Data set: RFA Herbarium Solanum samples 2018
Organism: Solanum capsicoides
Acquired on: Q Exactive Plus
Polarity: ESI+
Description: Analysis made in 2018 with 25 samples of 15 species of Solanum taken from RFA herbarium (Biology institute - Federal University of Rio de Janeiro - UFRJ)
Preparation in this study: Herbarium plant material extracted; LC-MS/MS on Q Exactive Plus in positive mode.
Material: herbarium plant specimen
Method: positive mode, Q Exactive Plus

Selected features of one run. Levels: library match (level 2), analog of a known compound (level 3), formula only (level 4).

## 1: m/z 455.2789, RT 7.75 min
strong (>30%): 265.1582 [C19H21O+ loss of C9H18O4]
medium (5-30%): 171.0801 [C12H11O+] 267.1743 [C19H23O+ loss of C9H16O4] 283.1683 [C19H23O2+ loss of C9H16O3] 419.2570 [C28H35O3+ loss of 2 H2O] 437.2686 [C28H37O4+ loss of H2O] 455.2791 [C28H39O5+ precursor]
weak (<5%): 85.0288 107.0857 121.0648 123.0805 135.0806 147.0802 175.1113 [C12H15O+] 177.1274 197.0956 223.1107 263.1430 285.1847 [C19H25O2+ loss of C9H14O3] 337.2155 [C23H29O2+ loss of C5H10O3] 381.2424
ID: The ion is C28H39O5+. Class: Steroids and steroid derivatives.

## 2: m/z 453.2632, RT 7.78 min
strong (>30%): 417.2415 [C28H33O3+ loss of 2 H2O] 435.2531 [C28H35O4+ loss of H2O] 453.2625 [C28H37O5+ precursor]
medium (5-30%): 67.8974 85.0289 [C4H5O2+] 97.0652 [C6H9O+] 171.0800 [C12H11O+] 173.0954 [C12H13O+] 263.1430 [C19H19O+ loss of C9H18O4] 265.1585 [C19H21O+ loss of C9H16O4] 281.1533 [C19H21O2+ loss of C9H16O3] 307.1690 [C21H23O2+ loss of C7H14O3] 361.2137 387.2295 389.2463 [C27H33O2+ loss of CH2O2 + H2O] 399.2308 [C28H31O2+ loss of 3 H2O] 405.2417 [C27H33O3+ loss of CH4O2]
weak (<5%): 67.8936 121.0648 [C8H9O+] 123.0808 [C8H11O+] 137.0961 [C9H13O+] 141.0908 [C8H13O2+] 147.0803 [C10H11O+] 185.0962 [C13H13O+] 335.2006 [C23H27O2+ loss of C5H10O3] 375.2318 [C26H31O2+ loss of C2H6O3] 377.2094 407.2570 [C27H35O3+ loss of CH2O2]
ID: The ion is C28H37O5+. Class: Steroids and steroid derivatives.

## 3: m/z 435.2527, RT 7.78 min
strong (>30%): 417.2422 [C28H33O3+ loss of H2O] 435.2523 [C28H35O4+ precursor]
medium (5-30%): 123.0804 [C8H11O+] 171.0803 [C12H11O+] 263.1425 [C19H19O+ loss of C9H16O3] 265.1579 [C19H21O+ loss of C9H14O3] 357.2201 375.2304 377.2086 399.2316 [C28H31O2+ loss of 2 H2O] 405.2424 [C27H33O3+ loss of CH2O]
weak (<5%): 67.8913 85.0289 [C4H5O2+] 97.0649 [C6H9O+] 121.0647 [C8H9O+] 147.0803 [C10H11O+] 159.0803 [C11H11O+] 173.0961 [C12H13O+] 175.1117 [C12H15O+] 185.0957 [C13H13O+] 197.0956 [C14H13O+] 211.1117 [C15H15O+] 223.1113 [C16H15O+] 279.1372 [C19H19O2+ loss of C9H16O2] 331.2062 [C24H27O+ loss of C4H8O3] 359.2005 [C25H27O2+ loss of C3H8O2] 387.2297 389.2474 [C27H33O2+ loss of CH2O2]
ID: The ion is C28H35O4+. Co-elutes with 2, which gives this ion as a fragment: possibly formed in the source.

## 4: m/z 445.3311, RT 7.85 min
strong (>30%): 83.0860 [C6H11+] 111.0806 [C7H11O+] 269.1892 [C19H25O+ loss of C9H20O3] 299.2367 [C21H31O+ loss of C7H14O3] 327.2315 [C22H31O2+ loss of C6H14O2] 427.3195 [C28H43O3+ loss of H2O] 445.3322 [C28H45O4+ precursor]
medium (5-30%): 81.0702 [C6H9+] 89.0601 93.0702 [C7H9+] 95.0860 [C7H11+] 99.0811 [C6H11O+] 121.1017 133.0856 133.1010 [C10H13+] 141.1273 [C9H17O+] 221.1369 241.1953 [C18H25+] 271.2421 [C20H31+ loss of C8H14O4] 281.2266 [C21H29+ loss of C7H16O4] 285.1842 [C19H25O2+ loss of C9H20O2] 287.2011 [C19H27O2+ loss of C9H18O2] 291.2110 309.2207 317.2473 [C21H33O2+ loss of C7H12O2] 345.2420 [C22H33O3+ loss of C6H12O] 373.1467 409.3078
ID: The ion is C28H45O4+. Class: Steroids and steroid derivatives.

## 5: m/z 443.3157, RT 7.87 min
strong (>30%): 407.2944 [C28H39O2+ loss of 2 H2O] 425.3045 [C28H41O3+ loss of H2O] 443.3152 [C28H43O4+ precursor]
medium (5-30%): 59.0498 [C3H7O+] 85.0290 [C4H5O2+] 95.0858 [C7H11+] 99.0807 [C6H11O+] 121.1013 127.0755 [C7H11O2+] 133.1012 [C10H13+] 143.0698 [C7H11O3+] 147.1167 [C11H15+] 155.1063 [C9H15O2+] 157.1013 [C12H13+] 159.1168 [C12H15+] 197.1325 [C15H17+] 209.1329 [C16H17+] 211.1485 [C16H19+] 251.1795 [C19H23+ loss of C9H20O4] 253.1946 [C19H25+ loss of C9H18O4] 255.2110 [C19H27+ loss of C9H16O4] 269.1894 [C19H25O+ loss of C9H18O3] 271.2054 [C19H27O+ loss of C9H16O3] 287.2001 [C19H27O2+ loss of C9H16O2] 289.2169 [C19H29O2+ loss of C9H14O2] 351.2677 [C25H35O+ loss of C3H8O3] 369.2795 [C25H37O2+ loss of C3H6O2] 389.2824
ID: The ion is C28H43O4+. Class: Steroids and steroid derivatives.

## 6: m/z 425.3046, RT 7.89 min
strong (>30%): 425.3050 [C28H41O3+ precursor]
medium (5-30%): 67.9220 85.0289 [C4H5O2+] 95.0859 [C7H11+] 121.1013 127.0751 [C7H11O2+] 143.0703 [C7H11O3+] 155.1063 [C9H15O2+] 157.1006 [C12H13+] 251.1791 [C19H23+ loss of C9H18O3] 253.1957 [C19H25+ loss of C9H16O3] 269.1894 [C19H25O+ loss of C9H16O2] 271.2053 [C19H27O+ loss of C9H14O2] 351.2675 [C25H35O+ loss of C3H6O2] 389.2812 407.2948 [C28H39O2+ loss of H2O]
weak (<5%): 85.0655 [C5H9O+] 99.0443 [C5H7O2+] 101.0599 [C5H9O2+] 113.0963 [C7H13O+] 145.1012 [C11H13+] 147.1167 [C11H15+] 159.1172 [C12H15+] 171.1165 [C13H15+] 197.1331 [C15H17+] 209.1329 [C16H17+] 211.1478 [C16H19+] 255.2112 [C19H27+ loss of C9H14O3]
ID: The ion is C28H41O3+. Class: Steroids and steroid derivatives. Co-elutes with 5, which gives this ion as a fragment: possibly formed in the source.

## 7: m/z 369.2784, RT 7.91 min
strong (>30%): 99.0807 [C6H11O+] 351.2674 [C25H35O+ loss of H2O] 369.2777 [C25H37O2+ precursor]
medium (5-30%): 151.1113 [C10H15O+] 157.1007 [C12H13+] 159.1170 [C12H15+] 165.1270 [C11H17O+] 177.1273 [C12H17O+ loss of C13H20O] 201.1628 207.0643 211.1475 [C16H19+ loss of C9H18O2] 293.2260 [C22H29+ loss of C3H8O2] 311.2359 333.2569 [C25H33+ loss of 2 H2O] 351.1984
weak (<5%): 109.1011 [C8H13+] 121.1007 133.1010 [C10H13+] 147.1167 [C11H15+] 161.1327 [C12H17+] 171.1172 [C13H15+ loss of C12H22O2] 197.1327 [C15H17+ loss of C10H20O2] 209.1322 [C16H17+ loss of C9H20O2] 225.1637 [C17H21+ loss of C8H16O2] 229.1582 [C16H21O+ loss of C9H16O] 249.1623 270.1953 323.1984
ID: The ion is C25H37O2+. May be an in-source fragment of 5.

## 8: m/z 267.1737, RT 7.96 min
strong (>30%): 239.1791 [C18H23+ loss of CO] 267.1741 [C19H23O+ precursor]
weak (<5%): 145.1010 [C11H13+ loss of C8H10O] 209.1169
ID: The ion is C19H23O+.

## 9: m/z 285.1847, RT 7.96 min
strong (>30%): 239.1791 [C18H23+ loss of CH2O2] 267.1740 [C19H23O+ loss of H2O]
medium (5-30%): 147.0437 [C9H7O2+ loss of C10H18] 148.0472 285.1839 [C19H25O2+ precursor]
weak (<5%): 121.0648 122.0685 145.1011 249.1638 253.0860
ID: The ion is C19H25O2+.

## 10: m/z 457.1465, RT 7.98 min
strong (>30%): 267.1739 [C19H23O+ loss of C3H3NaO8] 457.1462 [C22H26NaO9+ precursor]
medium (5-30%): 239.1792 [C18H23+] 285.1844 [C19H25O2+ loss of C3HNaO7] 439.2853
weak (<5%): 67.8934 67.8974 95.0856 123.0804 [C8H11O+] 155.1066 157.1007 175.1105 265.0863 [C17H13O3+ loss of C5H13NaO6] 266.1611 285.1527 409.2697 421.2750
ID: C22H26NaO9+; most likely C22H26O9 as [M+Na]+. No structure assigned. Class: Furanoid lignans. This ion alone may not settle the call.

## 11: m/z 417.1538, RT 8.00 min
strong (>30%): 167.0701 [C9H11O3+] 417.1537 [C22H25O8+ precursor]
medium (5-30%): 173.0595 [C11H9O2+] 181.0492 [C9H9O4+] 205.0854 [C12H13O3+] 233.0805 [C13H13O4+ loss of C9H12O4] 235.0955 [C13H15O4+ loss of C9H10O4] 265.1581 [C19H21O+ loss of C3H4O7] 283.1688 [C19H23O2+ loss of C3H2O6] 301.1789 [C19H25O3+ loss of C3O5] 387.1438 [C21H23O7+ loss of CH2O]
weak (<5%): 263.0914 267.1743 341.2104 399.1447 [C22H23O7+ loss of H2O] 399.2505
ID: The ion is C22H25O8+.

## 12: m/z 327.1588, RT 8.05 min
strong (>30%): 133.0646 [C9H9O+ loss of C11H14O3] 137.0597 [C8H9O2+ loss of C12H14O2] 163.0751 [C10H11O2+ loss of C10H12O2] 295.1321 [C19H19O3+ loss of CH4O] 327.1590 [C20H23O4+ precursor]
medium (5-30%): 81.0703 [C6H9+] 89.0601 95.0858 [C7H11+] 98.9846 107.0856 [C8H11+] 121.0650 [C8H9O+] 125.0963 [C8H13O+] 131.0490 [C9H7O+ loss of C11H16O3] 133.0860 133.1007 [C10H13+ loss of C10H10O4] 135.0805 [C9H11O+ loss of C11H12O3] 145.0643 [C10H9O+ loss of C10H14O3] 147.0804 [C10H11O+ loss of C10H12O3] 151.0753 [C9H11O2+ loss of C11H12O2] 171.0803 [C12H11O+ loss of C8H12O3] 174.9924 273.1842 274.1314 283.1382 291.1976 299.8883 309.1783 309.2086
ID: The ion is C20H23O4+.
Possible structures (probability): 0.30 Secoisolariciresinol, COc1cc(CC(CO)C(CO)Cc2ccc(O)c(OC)c2)ccc1O as [M+H-2H2O]+; 0.10 CC=Cc1cc(OC)c2c(c1)C(C)C(c1ccc(O)c(OC)c1)O2 as [M+H]+; 0.60 something else

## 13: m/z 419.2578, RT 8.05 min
strong (>30%): 197.0959 [C14H13O+] 419.2573 [C28H35O3+ precursor]
medium (5-30%): 113.0959 [C7H13O+] 121.0650 [C8H9O+] 123.0807 [C8H11O+] 147.0808 [C10H11O+] 171.0802 [C12H11O+] 223.1112 [C16H15O+ loss of C12H20O2] 237.1272 [C17H17O+ loss of C11H18O2] 261.1277 [C19H17O+ loss of C9H18O2] 263.1424 [C19H19O+ loss of C9H16O2] 265.1584 [C19H21O+ loss of C9H14O2] 277.1585 [C20H21O+ loss of C8H14O2] 303.1741 [C22H23O+ loss of C6H12O2] 317.1910 343.2062 [C25H27O+ loss of C3H8O2] 361.2158 [C25H29O2+ loss of C3H6O] 383.2363 [C28H31O+ loss of 2 H2O] 401.2466 [C28H33O2+ loss of H2O]
weak (<5%): 95.0858 [C7H11+] 111.0806 [C7H11O+] 125.0960 [C8H13O+] 129.0911 [C7H13O2+] 221.0959 [C16H13O+ loss of C12H22O2] 225.1274 [C16H17O+ loss of C12H18O2] 305.1890 [C22H25O+ loss of C6H10O2] 359.2373 [C26H31O+ loss of C2H4O2] 375.2326 [C26H31O2+ loss of C2H4O]
ID: The ion is C28H35O3+.

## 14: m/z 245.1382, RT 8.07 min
strong (>30%): 121.1012 245.1376 [C12H21O5+ precursor]
medium (5-30%): 68.0684 111.1169 [C8H15+ loss of C4H6O5] 135.1167 [C10H15+ loss of C2H6O5] 139.1116 [C9H15O+ loss of C3H6O4] 145.1008 [C11H13+ loss of CH8O5] 163.1115 [C11H15O+ loss of CH6O4] 181.1222 [C11H17O2+ loss of CH2O2 + H2O] 227.1267
weak (<5%): 67.0546 [C5H7+ loss of C7H14O5] 69.0701 79.0546 [C6H7+ loss of C6H14O5] 81.0701 [C6H9+ loss of C6H12O5] 89.0237 [C3H5O3+ loss of C9H16O2] 93.0702 [C7H9+ loss of C5H12O5] 95.0857 [C7H11+ loss of C5H10O5] 107.0491 [C7H7O+ loss of C5H14O4] 107.0855 [C8H11+ loss of C4H10O5] 119.0853 [C9H11+ loss of C3H10O5] 125.0598 [C7H9O2+ loss of C5H12O3] 139.0753 [C8H11O2+ loss of C4H10O3] 149.0960 [C10H13O+ loss of C2H8O4] 169.0845 185.1166 [C10H17O3+ loss of C2H4O2] 191.1056
ID: C12H21O5+; most likely C12H20O5 as [M+H]+. No structure assigned.
Possible structures for C12H20O5 [M+H]+ (probability): 0.09 Pandangolide 1a, CC1CCCCCC(O)C(=O)C(O)CC(=O)O1; 0.05 6-[5-(carboxymethyl)oxolan-2-yl]hexanoic acid, O=C(O)CCCCCC1CCC(CC(=O)O)O1; 0.03 O=C(O)CCCCCCCC1OC(=O)CC1O; 0.83 something else

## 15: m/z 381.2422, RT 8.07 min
strong (>30%): 171.0803 [C12H11O+] 265.1583 [C19H21O+ loss of C6H12O2] 381.2406 [C25H33O3+ precursor]
medium (5-30%): 139.1115 [C9H15O+] 147.0802 [C10H11O+] 197.0960 [C14H13O+ loss of C11H20O2] 266.1658 267.1741 [C19H23O+ loss of C6H10O2] 305.1890 [C22H25O+ loss of C3H8O2] 323.1997 [C22H27O2+ loss of C3H6O] 345.2204 [C25H29O+ loss of 2 H2O] 363.2310 [C25H31O2+ loss of H2O]
weak (<5%): 121.0646 121.1015 137.0599 145.0643 209.0958 223.1111 319.2053
ID: The ion is C25H33O3+.

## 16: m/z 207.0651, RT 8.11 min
strong (>30%): 147.0438 [C9H7O2+ coumaroyl acylium] 175.0388 [C10H7O3+ loss of CH4O] 207.0649 [C11H11O4+ precursor]
medium (5-30%): 119.0492 [C8H7O+ loss of C3H4O3]
weak (<5%): 91.0546 [C7H7+ benzyl/tropylium] 115.9641 133.9746 179.0700 [C10H11O3+ loss of CO] 192.0416
ID: Putatively Sinapic acid (C11H12O5, [M+H-H2O]+): COc1cc(C=CC(=O)O)cc(OC)c1O. Belongs to Phenylpropanoids and polyketides / Cinnamic acids and derivatives.

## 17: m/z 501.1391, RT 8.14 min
strong (>30%): 147.0438 [C9H7O2+] 163.0387 [C9H7O3+]
medium (5-30%): 483.1271 [C25H23O10+ loss of H2O]
ID: The ion is C25H25O11+. Class: Organooxygen compounds.

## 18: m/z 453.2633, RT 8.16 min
strong (>30%): 265.1576 435.2527 [C28H35O4+ loss of H2O] 453.2629 [C28H37O5+ precursor]
medium (5-30%): 53.9377 85.0288 [C4H5O2+] 97.0017 97.0650 [C6H9O+] 123.0806 [C8H11O+] 125.0593 [C7H9O2+] 139.1272 171.0805 [C12H11O+] 175.1116 [C12H15O+] 210.1490 213.1264 [C15H17O+] 263.1428 [C19H19O+ loss of C9H18O4] 267.1734 [C19H23O+ loss of C9H14O4] 277.1567 281.1520 283.1683 [C19H23O2+ loss of C9H14O3] 335.2022 377.2110 [C25H29O3+ loss of C3H8O2] 379.2268 [C25H31O3+ loss of C3H6O2] 399.2311 [C28H31O2+ loss of 3 H2O] 407.2590 [C27H35O3+ loss of CH2O2] 417.2428 [C28H33O3+ loss of 2 H2O] 435.3325
weak (<5%): 130.0646 279.1385 [C19H19O2+ loss of C9H18O3]
ID: The ion is C28H37O5+.

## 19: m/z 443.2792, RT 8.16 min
strong (>30%): 265.1583 [C19H21O+ loss of C8H18O4]
medium (5-30%): 171.0801 [C12H11O+] 283.1687 [C19H23O2+ loss of C8H16O3]
weak (<5%): 67.9267 141.0908 267.1746 389.2464 407.2535 425.2665 443.2758 [C27H39O5+ precursor]
ID: The ion is C27H39O5+. Class: Steroids and steroid derivatives.

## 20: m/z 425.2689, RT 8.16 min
strong (>30%): 171.0802 [C12H11O+] 265.1584 [C19H21O+ loss of C8H16O3] 267.1741 [C19H23O+ loss of C8H14O3] 283.1688 [C19H23O2+ loss of C8H14O2]
medium (5-30%): 99.0806 [C6H11O+] 111.0806 [C7H11O+] 123.0804 [C8H11O+] 141.0908 [C8H13O2+] 147.0802 [C10H11O+] 175.1113 [C12H15O+] 197.0958 [C14H13O+] 305.1902 [C22H25O+ loss of C5H12O3] 367.2253 389.2451 407.2548
weak (<5%): 67.9215 113.0597 115.0753 [C6H11O2+] 121.0648 121.1009 157.1012 [C12H13+] 223.1122 [C16H15O+] 291.1737 [C21H23O+ loss of C6H14O3] 319.2033 345.2210 [C25H29O+ loss of C2H8O3] 349.2165 [C24H29O2+ loss of C3H8O2] 363.2309 381.2404
ID: The ion is C27H37O4+. Class: Steroids and steroid derivatives.

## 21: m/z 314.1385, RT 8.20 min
strong (>30%): 177.0544 [C10H9O3+ loss of C8H11NO] 314.1380 [C18H20NO4+ precursor]
medium (5-30%): 121.0648 [C8H9O+ loss of C10H11NO3] 145.0281 [C9H5O2+ loss of C9H15NO2]
ID: The ion is C18H20NO4+. Class: Phenols.

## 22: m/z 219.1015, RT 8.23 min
strong (>30%): 189.0907 [C12H13O2+ loss of CH2O] 219.1012 [C13H15O3+ precursor]
medium (5-30%): 159.0803 [C11H11O+ loss of C2H4O2] 174.0672 [C11H10O2+•] 191.1062 [C12H15O2+ loss of CO] 201.0907 [C13H13O2+ loss of H2O]
weak (<5%): 129.0702 131.0856 [C10H11+ loss of C3H4O3] 141.0695 [C11H9+ loss of C2H6O3] 157.0645 [C11H9O+ loss of C2H6O2] 169.0643 [C12H9O+ loss of CH6O2] 175.0749 [C11H11O2+ loss of C2H4O] 186.0671 201.1632
ID: The ion is C13H15O3+.
